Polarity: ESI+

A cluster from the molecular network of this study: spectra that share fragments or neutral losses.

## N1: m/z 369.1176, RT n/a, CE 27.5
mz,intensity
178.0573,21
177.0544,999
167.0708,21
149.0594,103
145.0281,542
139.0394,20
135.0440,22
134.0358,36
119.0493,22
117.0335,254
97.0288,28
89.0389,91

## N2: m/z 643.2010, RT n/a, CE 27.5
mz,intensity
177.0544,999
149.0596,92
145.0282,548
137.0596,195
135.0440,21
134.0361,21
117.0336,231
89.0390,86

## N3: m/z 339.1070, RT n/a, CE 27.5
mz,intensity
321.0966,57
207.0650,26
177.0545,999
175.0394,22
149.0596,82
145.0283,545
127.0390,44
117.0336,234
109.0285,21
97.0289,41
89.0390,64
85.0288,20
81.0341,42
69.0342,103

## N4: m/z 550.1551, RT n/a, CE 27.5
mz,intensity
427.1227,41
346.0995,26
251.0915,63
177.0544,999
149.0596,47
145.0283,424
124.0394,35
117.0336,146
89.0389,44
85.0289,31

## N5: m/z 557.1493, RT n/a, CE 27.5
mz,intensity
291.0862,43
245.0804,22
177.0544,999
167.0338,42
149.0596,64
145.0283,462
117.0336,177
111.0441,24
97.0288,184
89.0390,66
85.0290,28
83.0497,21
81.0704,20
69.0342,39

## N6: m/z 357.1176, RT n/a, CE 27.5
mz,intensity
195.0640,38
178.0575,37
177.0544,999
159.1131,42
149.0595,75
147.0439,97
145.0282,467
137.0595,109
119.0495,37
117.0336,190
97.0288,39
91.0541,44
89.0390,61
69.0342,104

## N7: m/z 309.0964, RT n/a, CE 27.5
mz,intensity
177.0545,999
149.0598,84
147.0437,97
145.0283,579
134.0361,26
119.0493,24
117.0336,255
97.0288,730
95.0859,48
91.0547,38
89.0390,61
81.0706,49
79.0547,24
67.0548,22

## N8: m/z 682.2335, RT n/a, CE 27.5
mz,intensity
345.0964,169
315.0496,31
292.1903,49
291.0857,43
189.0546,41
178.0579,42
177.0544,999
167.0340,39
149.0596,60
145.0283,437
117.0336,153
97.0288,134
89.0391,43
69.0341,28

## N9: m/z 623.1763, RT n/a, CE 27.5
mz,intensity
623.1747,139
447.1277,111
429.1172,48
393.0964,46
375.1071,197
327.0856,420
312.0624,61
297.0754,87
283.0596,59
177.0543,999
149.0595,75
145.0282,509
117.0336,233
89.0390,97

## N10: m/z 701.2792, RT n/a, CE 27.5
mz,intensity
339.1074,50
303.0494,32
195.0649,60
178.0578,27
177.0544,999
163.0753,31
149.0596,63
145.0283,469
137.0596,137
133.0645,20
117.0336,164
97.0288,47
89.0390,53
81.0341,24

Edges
N2 vs N1: delta m/z 274.0834, +C15H14O5
N1 vs N3: delta m/z 30.0106, +CH2O
N4 vs N1: delta m/z 181.0375, +C8H7NO4
N5 vs N1: delta m/z 188.0317, +C7H8O6
N1 vs N6: delta m/z 12.0000, +C
N1 vs N7: delta m/z 60.0212, +C2H4O2
N8 vs N1: delta m/z 313.1159, +C14H19NO7
N9 vs N1: delta m/z 254.0587, +C15H10O4
N10 vs N2: delta m/z 58.0782, +C4H10

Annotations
N1: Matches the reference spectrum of 4-Feruloylquinic acid. Formula C17H20O9, ion [M+H]+, structure COc1cc(C=CC(=O)OC2C(O)CC(O)(C(=O)O)CC2O)ccc1O. Alternative with the same formula: 3-O-Feruloylquinic acid (COc1cc(C=CC(=O)OC2CC(O)(C(=O)O)CC(O)C2O)ccc1O).
N2: Composition C32H35O14+; not identified further.
N3: Composition C16H19O8+; not identified further.
N4: Composition C25H28NO13+; not identified further. Estimated probability 0.99.
N5: Ion formula probably C24H29O15+.
N6: Propagated from N1 (-C): C16H20O9 as [M+H]+.
N7: Composition C15H17O7+; not identified further. Estimated probability 0.99.
N8: Likely formula C31H36O16 ([M+NH4]+, ion C31H40NO16+). Estimated probability 0.97.
N9: Likely formula C32H30O13 ([M+H]+, ion C32H31O13+). Estimated probability 0.99.
N10: Composition C36H45O14+; not identified further. Estimated probability 0.99.
